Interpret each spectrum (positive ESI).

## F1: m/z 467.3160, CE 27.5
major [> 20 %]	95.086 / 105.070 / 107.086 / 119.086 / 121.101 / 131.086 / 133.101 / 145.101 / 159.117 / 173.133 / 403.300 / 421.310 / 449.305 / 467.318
Level 3: related to the [M+H-H2O]+ ion of Asiatic Acid, CC1CCC2(C(=O)O)CCC3(C)C(=CCC4C5(C)CC(O)C(O)C(C)(CO)C5CCC43C)C2C1C, with -H4 (-4.0313 Da). 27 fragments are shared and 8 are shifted. That gives C30H43O4+. The link is tentative.
Peak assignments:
- m/z 467.318 C30H43O4+ (precursor)
- m/z 449.305 C30H41O3+ (loss of H2O)
- m/z 421.310 C29H41O2+ (loss of CH2O2)
- m/z 403.300 C29H39O+ (loss of CH2O2 + H2O)
- m/z 173.133 C13H17+
- m/z 159.117 C12H15+
- m/z 145.101 C11H13+
- m/z 133.101 C10H13+
- m/z 131.086 C10H11+
- m/z 121.101 C9H13+
- m/z 119.086 C9H11+
- m/z 107.086 C8H11+
- m/z 105.070 C8H9+
- m/z 95.086 C7H11+

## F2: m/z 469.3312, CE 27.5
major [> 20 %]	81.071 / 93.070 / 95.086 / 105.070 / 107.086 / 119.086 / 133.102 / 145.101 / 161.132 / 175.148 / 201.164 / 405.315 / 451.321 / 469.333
C30H45O4+; most likely C30H44O4 as [M+H]+. No structure assigned. Class: Prenol lipids.
Peak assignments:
- m/z 469.333 C30H45O4+ (precursor)
- m/z 451.321 C30H43O3+ (loss of H2O)
- m/z 405.315 C29H41O+ (loss of CH2O2 + H2O)
- m/z 201.164 C15H21+
- m/z 175.148 C13H19+
- m/z 161.132 C12H17+
- m/z 145.101 C11H13+
- m/z 133.102 C10H13+
- m/z 119.086 C9H11+
- m/z 107.086 C8H11+
- m/z 105.070 C8H9+
- m/z 95.086 C7H11+
- m/z 93.070 C7H9+
- m/z 81.071 C6H9+
Candidates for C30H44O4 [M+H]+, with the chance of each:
- CC1(C(=O)O)CCC2(C)CCC3(C)C(=C2C1)CC(=O)C1C2(C)CCC(=O)C(C)(C)C2CCC13C 8%
- CC1(C)CCC23CCC4(C)C(CCC5C6(C)CC(=O)C(=O)C(C)(C)C6CCC54C)C2C1OC3=O 3%
- something else 89%

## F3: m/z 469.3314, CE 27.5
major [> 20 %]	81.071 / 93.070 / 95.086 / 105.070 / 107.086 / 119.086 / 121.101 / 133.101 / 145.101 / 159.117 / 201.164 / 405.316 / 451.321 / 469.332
C30H45O4+; most likely C30H44O4 as [M+H]+. No structure assigned. Class: Prenol lipids.
Peak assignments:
- m/z 469.332 C30H45O4+ (precursor)
- m/z 451.321 C30H43O3+ (loss of H2O)
- m/z 405.316 C29H41O+ (loss of CH2O2 + H2O)
- m/z 201.164 C15H21+
- m/z 159.117 C12H15+
- m/z 145.101 C11H13+
- m/z 133.101 C10H13+
- m/z 121.101 C9H13+
- m/z 119.086 C9H11+
- m/z 107.086 C8H11+
- m/z 105.070 C8H9+
- m/z 95.086 C7H11+
- m/z 93.070 C7H9+
- m/z 81.071 C6H9+

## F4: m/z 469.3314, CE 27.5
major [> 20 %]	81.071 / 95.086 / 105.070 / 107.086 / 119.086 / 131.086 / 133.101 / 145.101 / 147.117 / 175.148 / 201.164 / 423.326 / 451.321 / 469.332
C30H45O4+; most likely C30H44O4 as [M+H]+. No structure assigned. Class: Prenol lipids.
Peak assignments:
- m/z 469.332 C30H45O4+ (precursor)
- m/z 451.321 C30H43O3+ (loss of H2O)
- m/z 423.326 C29H43O2+ (loss of CH2O2)
- m/z 201.164 C15H21+
- m/z 175.148 C13H19+
- m/z 147.117 C11H15+
- m/z 145.101 C11H13+
- m/z 133.101 C10H13+
- m/z 131.086 C10H11+
- m/z 119.086 C9H11+
- m/z 107.086 C8H11+
- m/z 105.070 C8H9+
- m/z 95.086 C7H11+
- m/z 81.071 C6H9+

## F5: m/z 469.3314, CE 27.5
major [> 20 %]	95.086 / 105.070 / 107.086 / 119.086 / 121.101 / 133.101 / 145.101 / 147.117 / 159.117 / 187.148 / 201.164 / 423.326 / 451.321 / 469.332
C30H45O4+; most likely C30H44O4 as [M+H]+. No structure assigned. Class: Prenol lipids.
Peak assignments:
- m/z 469.332 C30H45O4+ (precursor)
- m/z 451.321 C30H43O3+ (loss of H2O)
- m/z 423.326 C29H43O2+ (loss of CH2O2)
- m/z 201.164 C15H21+
- m/z 187.148 C14H19+
- m/z 159.117 C12H15+
- m/z 147.117 C11H15+
- m/z 145.101 C11H13+
- m/z 133.101 C10H13+
- m/z 121.101 C9H13+
- m/z 119.086 C9H11+
- m/z 107.086 C8H11+
- m/z 105.070 C8H9+
- m/z 95.086 C7H11+

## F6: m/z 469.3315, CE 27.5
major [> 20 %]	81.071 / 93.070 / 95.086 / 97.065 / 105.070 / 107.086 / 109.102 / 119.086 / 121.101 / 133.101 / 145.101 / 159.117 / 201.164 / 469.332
Ion formula C30H45O4+; adduct and structure open. Class: Prenol lipids.
Peak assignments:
- m/z 469.332 C30H45O4+ (precursor)
- m/z 201.164 C15H21+
- m/z 159.117 C12H15+
- m/z 145.101 C11H13+
- m/z 133.101 C10H13+
- m/z 121.101 C9H13+
- m/z 119.086 C9H11+
- m/z 109.102 C8H13+
- m/z 107.086 C8H11+
- m/z 105.070 C8H9+
- m/z 97.065 C6H9O+
- m/z 95.086 C7H11+
- m/z 93.070 C7H9+
- m/z 81.071 C6H9+

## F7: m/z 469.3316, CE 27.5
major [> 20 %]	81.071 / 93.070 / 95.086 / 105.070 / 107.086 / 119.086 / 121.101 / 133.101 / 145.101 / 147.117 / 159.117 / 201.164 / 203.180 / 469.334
C30H45O4+; most likely C30H44O4 as [M+H]+. No structure assigned. Class: Prenol lipids.
Peak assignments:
- m/z 469.334 C30H45O4+ (precursor)
- m/z 203.180 C15H23+
- m/z 201.164 C15H21+
- m/z 159.117 C12H15+
- m/z 147.117 C11H15+
- m/z 145.101 C11H13+
- m/z 133.101 C10H13+
- m/z 121.101 C9H13+
- m/z 119.086 C9H11+
- m/z 107.086 C8H11+
- m/z 105.070 C8H9+
- m/z 95.086 C7H11+
- m/z 93.070 C7H9+
- m/z 81.071 C6H9+
Candidates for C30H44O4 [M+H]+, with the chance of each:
- CC1(C(=O)O)CCC2(C)CCC3(C)C(=C2C1)CC(=O)C1C2(C)CCC(=O)C(C)(C)C2CCC13C 8%
- CC1(C)CCC23CCC4(C)C(CCC5C6(C)CC(=O)C(=O)C(C)(C)C6CCC54C)C2C1OC3=O 3%
- something else 89%

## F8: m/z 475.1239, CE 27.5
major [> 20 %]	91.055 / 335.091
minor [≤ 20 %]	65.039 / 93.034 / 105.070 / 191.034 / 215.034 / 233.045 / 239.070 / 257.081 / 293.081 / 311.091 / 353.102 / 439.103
Best ion formula, uncertain: C23H23O11+.
Peak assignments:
- m/z 439.103 C23H19O9+ (loss of 2 H2O)
- m/z 353.102 C20H17O6+
- m/z 335.091 C20H15O5+
- m/z 311.091 C18H15O5+
- m/z 293.081 C18H13O4+
- m/z 239.070 C15H11O3+
- m/z 233.045 C12H9O5+
- m/z 191.034 C10H7O4+
- m/z 91.055 C7H7+
- m/z 65.039 C5H5+

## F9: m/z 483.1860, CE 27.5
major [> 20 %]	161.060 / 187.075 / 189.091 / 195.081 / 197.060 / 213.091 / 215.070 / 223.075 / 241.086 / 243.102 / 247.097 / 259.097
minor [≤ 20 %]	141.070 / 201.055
C23H31O11+; most likely C23H30O11 as [M+H]+. No structure assigned.
Peak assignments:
- m/z 259.097 C15H15O4+
- m/z 247.097 C14H15O4+
- m/z 243.102 C15H15O3+
- m/z 241.086 C15H13O3+
- m/z 223.075 C15H11O2+
- m/z 215.070 C13H11O3+
- m/z 213.091 C14H13O2+
- m/z 201.055 C12H9O3+
- m/z 197.060 C13H9O2+
- m/z 195.081 C14H11O+
- m/z 189.091 C12H13O2+
- m/z 187.075 C12H11O2+
- m/z 161.060 C10H9O2+
- m/z 141.070 C11H9+

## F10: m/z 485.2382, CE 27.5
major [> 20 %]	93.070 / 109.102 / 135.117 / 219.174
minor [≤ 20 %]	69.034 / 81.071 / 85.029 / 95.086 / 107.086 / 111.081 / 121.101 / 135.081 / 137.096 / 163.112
Ion formula C24H37O10+; adduct and structure open. Class: Prenol lipids.
Peak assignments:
- m/z 219.174 C15H23O+
- m/z 163.112 C11H15O+
- m/z 137.096 C9H13O+
- m/z 135.117 C10H15+
- m/z 135.081 C9H11O+
- m/z 121.101 C9H13+
- m/z 111.081 C7H11O+
- m/z 109.102 C8H13+
- m/z 107.086 C8H11+
- m/z 95.086 C7H11+
- m/z 93.070 C7H9+
- m/z 85.029 C4H5O2+
- m/z 81.071 C6H9+
- m/z 69.034 C4H5O+

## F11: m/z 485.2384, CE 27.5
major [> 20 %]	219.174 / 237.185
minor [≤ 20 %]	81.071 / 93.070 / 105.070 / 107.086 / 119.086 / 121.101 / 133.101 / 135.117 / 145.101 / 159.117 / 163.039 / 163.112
Ion formula C24H37O10+; adduct and structure open. Class: Prenol lipids.
Peak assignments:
- m/z 237.185 C15H25O2+
- m/z 219.174 C15H23O+
- m/z 163.112 C11H15O+
- m/z 163.039 C9H7O3+
- m/z 159.117 C12H15+
- m/z 145.101 C11H13+
- m/z 135.117 C10H15+
- m/z 133.101 C10H13+
- m/z 121.101 C9H13+
- m/z 119.086 C9H11+
- m/z 107.086 C8H11+
- m/z 105.070 C8H9+
- m/z 93.070 C7H9+
- m/z 81.071 C6H9+

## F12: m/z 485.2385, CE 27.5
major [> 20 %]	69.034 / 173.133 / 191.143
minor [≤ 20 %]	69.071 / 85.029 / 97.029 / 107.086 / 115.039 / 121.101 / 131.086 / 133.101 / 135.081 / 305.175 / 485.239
Ion formula C24H37O10+; adduct and structure open.
Peak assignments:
- m/z 485.239 C24H37O10+ (precursor)
- m/z 305.175 C18H25O4+
- m/z 191.143 C13H19O+
- m/z 173.133 C13H17+
- m/z 135.081 C9H11O+
- m/z 133.101 C10H13+
- m/z 131.086 C10H11+
- m/z 121.101 C9H13+
- m/z 115.039 C5H7O3+
- m/z 107.086 C8H11+
- m/z 97.029 C5H5O2+
- m/z 85.029 C4H5O2+
- m/z 69.071 C5H9+
- m/z 69.034 C4H5O+

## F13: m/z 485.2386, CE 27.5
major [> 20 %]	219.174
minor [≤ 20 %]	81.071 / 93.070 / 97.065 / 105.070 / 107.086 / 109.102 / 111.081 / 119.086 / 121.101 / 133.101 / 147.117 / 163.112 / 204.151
Ion formula C24H37O10+; adduct and structure open. Class: Prenol lipids.
Peak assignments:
- m/z 219.174 C15H23O+
- m/z 163.112 C11H15O+
- m/z 147.117 C11H15+
- m/z 133.101 C10H13+
- m/z 121.101 C9H13+
- m/z 119.086 C9H11+
- m/z 111.081 C7H11O+
- m/z 109.102 C8H13+
- m/z 107.086 C8H11+
- m/z 105.070 C8H9+
- m/z 97.065 C6H9O+
- m/z 93.070 C7H9+
- m/z 81.071 C6H9+

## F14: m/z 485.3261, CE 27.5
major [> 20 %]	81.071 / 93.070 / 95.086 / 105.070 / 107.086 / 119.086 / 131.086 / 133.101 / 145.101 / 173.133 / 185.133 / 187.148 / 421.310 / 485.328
Ion formula C30H45O5+; adduct and structure open.
Peak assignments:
- m/z 485.328 C30H45O5+ (precursor)
- m/z 421.310 C29H41O2+ (loss of CH2O2 + H2O)
- m/z 187.148 C14H19+
- m/z 185.133 C14H17+
- m/z 173.133 C13H17+
- m/z 145.101 C11H13+
- m/z 133.101 C10H13+
- m/z 131.086 C10H11+
- m/z 119.086 C9H11+
- m/z 107.086 C8H11+
- m/z 105.070 C8H9+
- m/z 95.086 C7H11+
- m/z 93.070 C7H9+
- m/z 81.071 C6H9+

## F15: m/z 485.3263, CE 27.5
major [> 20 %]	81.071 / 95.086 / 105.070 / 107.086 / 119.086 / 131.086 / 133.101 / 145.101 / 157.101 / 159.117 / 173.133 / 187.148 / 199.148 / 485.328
Level 3: related to the [M+H-H2O]+ ion of Asiatic Acid, CC1CCC2(C(=O)O)CCC3(C)C(=CCC4C5(C)CC(O)C(O)C(C)(CO)C5CCC43C)C2C1C, with +O -H2 (+13.9793 Da). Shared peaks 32, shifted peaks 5. Ion formula C30H45O5+. Likely change: CH2 oxidized to a carbonyl. The formula is firmer than the structure.
Peak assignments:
- m/z 485.328 C30H45O5+ (precursor)
- m/z 199.148 C15H19+
- m/z 187.148 C14H19+
- m/z 173.133 C13H17+
- m/z 159.117 C12H15+
- m/z 157.101 C12H13+
- m/z 145.101 C11H13+
- m/z 133.101 C10H13+
- m/z 131.086 C10H11+
- m/z 119.086 C9H11+
- m/z 107.086 C8H11+
- m/z 105.070 C8H9+
- m/z 95.086 C7H11+
- m/z 81.071 C6H9+

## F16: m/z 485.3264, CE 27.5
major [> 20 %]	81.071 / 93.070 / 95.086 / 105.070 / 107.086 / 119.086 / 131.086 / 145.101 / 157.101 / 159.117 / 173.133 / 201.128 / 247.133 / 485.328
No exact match. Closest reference: Asiatic Acid, CC1CCC2(C(=O)O)CCC3(C)C(=CCC4C5(C)CC(O)C(O)C(C)(CO)C5CCC43C)C2C1C ([M+H-H2O]+ 471.3469), shifted by +13.9793 (+O -H2). 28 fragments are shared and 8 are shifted. Ion formula C30H45O5+. Most simply CH2 oxidized to a carbonyl, position undetermined. The link is tentative.
Peak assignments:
- m/z 485.328 C30H45O5+ (precursor)
- m/z 201.128 C14H17O+
- m/z 173.133 C13H17+
- m/z 159.117 C12H15+
- m/z 157.101 C12H13+
- m/z 145.101 C11H13+
- m/z 131.086 C10H11+
- m/z 119.086 C9H11+
- m/z 107.086 C8H11+
- m/z 105.070 C8H9+
- m/z 95.086 C7H11+
- m/z 93.070 C7H9+
- m/z 81.071 C6H9+

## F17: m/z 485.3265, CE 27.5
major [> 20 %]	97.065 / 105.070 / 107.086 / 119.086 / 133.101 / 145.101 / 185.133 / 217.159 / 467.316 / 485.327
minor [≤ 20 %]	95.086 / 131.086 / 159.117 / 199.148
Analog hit: Asiatic Acid | CC1CCC2(C(=O)O)CCC3(C)C(=CCC4C5(C)CC(O)C(O)C(C)(CO)C5CCC43C)C2C1C | [M+H-H2O]+ | delta +13.9793 | +O -H2. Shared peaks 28, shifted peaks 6. That gives C30H45O5+. Most simply CH2 oxidized to a carbonyl, position undetermined. Treat the relationship as a lead only.
Peak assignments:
- m/z 485.327 C30H45O5+ (precursor)
- m/z 467.316 C30H43O4+ (loss of H2O)
- m/z 217.159 C15H21O+
- m/z 199.148 C15H19+
- m/z 159.117 C12H15+
- m/z 145.101 C11H13+
- m/z 133.101 C10H13+
- m/z 131.086 C10H11+
- m/z 119.086 C9H11+
- m/z 107.086 C8H11+
- m/z 105.070 C8H9+
- m/z 95.086 C7H11+

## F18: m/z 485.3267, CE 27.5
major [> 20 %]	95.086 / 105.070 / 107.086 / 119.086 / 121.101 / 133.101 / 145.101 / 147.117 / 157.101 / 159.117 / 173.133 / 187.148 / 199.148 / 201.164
Level 3: related to the [M+H-H2O]+ ion of Asiatic Acid, CC1CCC2(C(=O)O)CCC3(C)C(=CCC4C5(C)CC(O)C(O)C(C)(CO)C5CCC43C)C2C1C, with +O -H2 (+13.9793 Da). 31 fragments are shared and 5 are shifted. Ion formula C30H45O5+. Reads as CH2 oxidized to a carbonyl. The scaffold is a hypothesis.
Peak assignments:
- m/z 201.164 C15H21+
- m/z 199.148 C15H19+
- m/z 187.148 C14H19+
- m/z 173.133 C13H17+
- m/z 159.117 C12H15+
- m/z 157.101 C12H13+
- m/z 147.117 C11H15+
- m/z 145.101 C11H13+
- m/z 133.101 C10H13+
- m/z 121.101 C9H13+
- m/z 119.086 C9H11+
- m/z 107.086 C8H11+
- m/z 105.070 C8H9+
- m/z 95.086 C7H11+

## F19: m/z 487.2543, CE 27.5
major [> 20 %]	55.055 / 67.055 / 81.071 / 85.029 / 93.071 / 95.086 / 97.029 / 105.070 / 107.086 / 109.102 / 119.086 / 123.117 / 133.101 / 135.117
Ion formula C24H39O10+; adduct and structure open.
Peak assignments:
- m/z 135.117 C10H15+
- m/z 133.101 C10H13+
- m/z 123.117 C9H15+
- m/z 119.086 C9H11+
- m/z 109.102 C8H13+
- m/z 107.086 C8H11+
- m/z 105.070 C8H9+
- m/z 97.029 C5H5O2+
- m/z 95.086 C7H11+
- m/z 93.071 C7H9+
- m/z 85.029 C4H5O2+
- m/z 81.071 C6H9+
- m/z 67.055 C5H7+
- m/z 55.055 C4H7+

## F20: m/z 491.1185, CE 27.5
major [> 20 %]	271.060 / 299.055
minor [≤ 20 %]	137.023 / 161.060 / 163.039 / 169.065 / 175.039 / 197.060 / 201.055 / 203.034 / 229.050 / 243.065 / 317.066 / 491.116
Ion formula C23H23O12+; adduct and structure open.
Peak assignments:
- m/z 491.116 C23H23O12+ (precursor)
- m/z 317.066 C16H13O7+
- m/z 299.055 C16H11O6+
- m/z 271.060 C15H11O5+
- m/z 243.065 C14H11O4+
- m/z 229.050 C13H9O4+
- m/z 203.034 C11H7O4+
- m/z 201.055 C12H9O3+
- m/z 197.060 C13H9O2+
- m/z 175.039 C10H7O3+
- m/z 169.065 C12H9O+
- m/z 163.039 C9H7O3+
- m/z 161.060 C10H9O2+
- m/z 137.023 C7H5O3+

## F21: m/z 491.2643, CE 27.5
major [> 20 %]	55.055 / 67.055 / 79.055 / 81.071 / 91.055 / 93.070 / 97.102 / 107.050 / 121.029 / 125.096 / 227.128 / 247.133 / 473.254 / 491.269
Unassigned.

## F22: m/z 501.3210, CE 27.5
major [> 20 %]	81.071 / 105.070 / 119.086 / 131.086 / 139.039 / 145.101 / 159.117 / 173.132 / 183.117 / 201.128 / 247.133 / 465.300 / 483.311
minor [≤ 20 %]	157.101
Ion formula C30H45O6+; adduct and structure open.
Peak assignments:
- m/z 483.311 C30H43O5+ (loss of H2O)
- m/z 465.300 C30H41O4+ (loss of 2 H2O)
- m/z 247.133 C15H19O3+
- m/z 201.128 C14H17O+
- m/z 183.117 C14H15+
- m/z 173.132 C13H17+
- m/z 159.117 C12H15+
- m/z 157.101 C12H13+
- m/z 145.101 C11H13+
- m/z 139.039 C7H7O3+
- m/z 131.086 C10H11+
- m/z 119.086 C9H11+
- m/z 105.070 C8H9+
- m/z 81.071 C6H9+

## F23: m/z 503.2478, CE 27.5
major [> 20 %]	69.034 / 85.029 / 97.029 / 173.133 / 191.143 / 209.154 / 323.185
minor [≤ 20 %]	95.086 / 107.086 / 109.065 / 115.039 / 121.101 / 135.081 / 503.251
C24H39O11+; most likely C24H38O11 as [M+H]+. No structure assigned.
Peak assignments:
- m/z 503.251 C24H39O11+ (precursor)
- m/z 323.185 C18H27O5+
- m/z 209.154 C13H21O2+
- m/z 191.143 C13H19O+
- m/z 173.133 C13H17+
- m/z 135.081 C9H11O+
- m/z 121.101 C9H13+
- m/z 115.039 C5H7O3+
- m/z 109.065 C7H9O+
- m/z 107.086 C8H11+
- m/z 97.029 C5H5O2+
- m/z 95.086 C7H11+
- m/z 85.029 C4H5O2+
- m/z 69.034 C4H5O+

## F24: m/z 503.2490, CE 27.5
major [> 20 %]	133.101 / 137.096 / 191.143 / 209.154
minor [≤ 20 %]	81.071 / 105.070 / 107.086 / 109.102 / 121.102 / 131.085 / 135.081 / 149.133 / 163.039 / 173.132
Ion formula C24H39O11+; adduct and structure open. Class: Fatty Acyls.
Peak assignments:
- m/z 209.154 C13H21O2+
- m/z 191.143 C13H19O+
- m/z 173.132 C13H17+
- m/z 163.039 C9H7O3+
- m/z 149.133 C11H17+
- m/z 137.096 C9H13O+
- m/z 135.081 C9H11O+
- m/z 133.101 C10H13+
- m/z 131.085 C10H11+
- m/z 121.102 C9H13+
- m/z 109.102 C8H13+
- m/z 107.086 C8H11+
- m/z 105.070 C8H9+
- m/z 81.071 C6H9+

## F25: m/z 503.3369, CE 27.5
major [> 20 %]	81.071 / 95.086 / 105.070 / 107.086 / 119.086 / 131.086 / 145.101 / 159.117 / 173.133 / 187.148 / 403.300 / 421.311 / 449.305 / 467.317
Ion formula C30H47O6+; adduct and structure open.
Peak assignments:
- m/z 467.317 C30H43O4+ (loss of 2 H2O)
- m/z 449.305 C30H41O3+ (loss of 3 H2O)
- m/z 421.311 C29H41O2+ (loss of CH6O4)
- m/z 403.300 C29H39O+
- m/z 187.148 C14H19+
- m/z 173.133 C13H17+
- m/z 159.117 C12H15+
- m/z 145.101 C11H13+
- m/z 131.086 C10H11+
- m/z 119.086 C9H11+
- m/z 107.086 C8H11+
- m/z 105.070 C8H9+
- m/z 95.086 C7H11+
- m/z 81.071 C6H9+

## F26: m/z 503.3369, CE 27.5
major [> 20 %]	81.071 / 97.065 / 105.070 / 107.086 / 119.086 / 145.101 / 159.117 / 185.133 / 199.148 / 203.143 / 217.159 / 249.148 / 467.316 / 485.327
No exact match. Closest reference: Platicodigenin, CC1(C)CCC2(C(=O)O)C(O)CC3(C)C(=CCC4C5(C)CC(O)C(O)C(CO)(CO)C5CCC43C)C2C1 ([M+H]+ 521.3473), shifted by -18.0106 (-H2O). (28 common, 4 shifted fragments) Ion formula C30H47O6+. The scaffold is a hypothesis.
Peak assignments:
- m/z 485.327 C30H45O5+ (loss of H2O)
- m/z 467.316 C30H43O4+ (loss of 2 H2O)
- m/z 203.143 C14H19O+
- m/z 199.148 C15H19+
- m/z 185.133 C14H17+
- m/z 159.117 C12H15+
- m/z 145.101 C11H13+
- m/z 119.086 C9H11+
- m/z 107.086 C8H11+
- m/z 105.070 C8H9+
- m/z 81.071 C6H9+

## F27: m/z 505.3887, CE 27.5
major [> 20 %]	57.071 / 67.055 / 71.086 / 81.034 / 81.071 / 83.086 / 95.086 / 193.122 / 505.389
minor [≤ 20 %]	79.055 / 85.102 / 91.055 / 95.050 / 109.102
Ion formula C31H53O5+; adduct and structure open.
Peak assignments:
- m/z 505.389 C31H53O5+ (precursor)
- m/z 193.122 C12H17O2+
- m/z 109.102 C8H13+
- m/z 95.086 C7H11+
- m/z 95.050 C6H7O+
- m/z 91.055 C7H7+
- m/z 85.102 C6H13+
- m/z 83.086 C6H11+
- m/z 81.071 C6H9+
- m/z 81.034 C5H5O+
- m/z 79.055 C6H7+
- m/z 71.086 C5H11+
- m/z 67.055 C5H7+
- m/z 57.071 C4H9+

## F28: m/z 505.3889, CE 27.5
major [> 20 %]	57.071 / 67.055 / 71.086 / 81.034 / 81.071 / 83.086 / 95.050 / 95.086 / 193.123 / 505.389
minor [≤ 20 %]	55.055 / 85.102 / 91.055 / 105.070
Ion formula C31H53O5+; adduct and structure open.
Peak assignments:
- m/z 505.389 C31H53O5+ (precursor)
- m/z 193.123 C12H17O2+
- m/z 105.070 C8H9+
- m/z 95.086 C7H11+
- m/z 95.050 C6H7O+
- m/z 91.055 C7H7+
- m/z 85.102 C6H13+
- m/z 83.086 C6H11+
- m/z 81.071 C6H9+
- m/z 81.034 C5H5O+
- m/z 71.086 C5H11+
- m/z 67.055 C5H7+
- m/z 57.071 C4H9+
- m/z 55.055 C4H7+

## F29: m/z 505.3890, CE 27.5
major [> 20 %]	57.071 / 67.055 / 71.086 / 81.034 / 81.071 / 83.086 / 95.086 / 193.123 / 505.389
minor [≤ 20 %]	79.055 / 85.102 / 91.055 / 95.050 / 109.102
Ion formula C31H53O5+; adduct and structure open.
Peak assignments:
- m/z 505.389 C31H53O5+ (precursor)
- m/z 193.123 C12H17O2+
- m/z 109.102 C8H13+
- m/z 95.086 C7H11+
- m/z 95.050 C6H7O+
- m/z 91.055 C7H7+
- m/z 85.102 C6H13+
- m/z 83.086 C6H11+
- m/z 81.071 C6H9+
- m/z 81.034 C5H5O+
- m/z 79.055 C6H7+
- m/z 71.086 C5H11+
- m/z 67.055 C5H7+
- m/z 57.071 C4H9+

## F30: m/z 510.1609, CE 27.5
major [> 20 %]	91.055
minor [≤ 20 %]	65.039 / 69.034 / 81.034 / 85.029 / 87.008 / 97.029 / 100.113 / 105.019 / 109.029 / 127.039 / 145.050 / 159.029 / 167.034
C23H28NO12+; most likely C23H24O12 as [M+NH4]+. No structure assigned.
Peak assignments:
- m/z 145.050 C6H9O4+
- m/z 127.039 C6H7O3+
- m/z 109.029 C6H5O2+
- m/z 105.019 C3H5O4+
- m/z 97.029 C5H5O2+
- m/z 91.055 C7H7+
- m/z 87.008 C3H3O3+
- m/z 85.029 C4H5O2+
- m/z 81.034 C5H5O+
- m/z 69.034 C4H5O+

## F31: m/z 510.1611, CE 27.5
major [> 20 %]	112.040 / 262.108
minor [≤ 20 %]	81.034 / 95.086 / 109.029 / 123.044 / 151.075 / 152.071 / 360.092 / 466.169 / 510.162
Level 4: C23H28NO12+.
Peak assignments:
- m/z 510.162 C23H28NO12+ (precursor)
- m/z 360.092 C14H18NO10+
- m/z 262.108 C14H16NO4+
- m/z 151.075 C9H11O2+
- m/z 109.029 C6H5O2+

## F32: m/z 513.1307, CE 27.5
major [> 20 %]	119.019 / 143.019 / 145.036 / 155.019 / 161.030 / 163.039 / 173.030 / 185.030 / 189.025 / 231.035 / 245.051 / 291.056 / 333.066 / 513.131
Unassigned.

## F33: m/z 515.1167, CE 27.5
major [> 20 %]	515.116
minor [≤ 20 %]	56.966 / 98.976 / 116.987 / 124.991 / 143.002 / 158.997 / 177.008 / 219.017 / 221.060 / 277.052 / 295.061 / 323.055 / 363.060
Unknown.

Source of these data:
Source given for the study: Coffea arabica
MS platform: Q Exactive
Data set: Reference metabolome of Coffea arabica, several tissues, redundant spectra removed
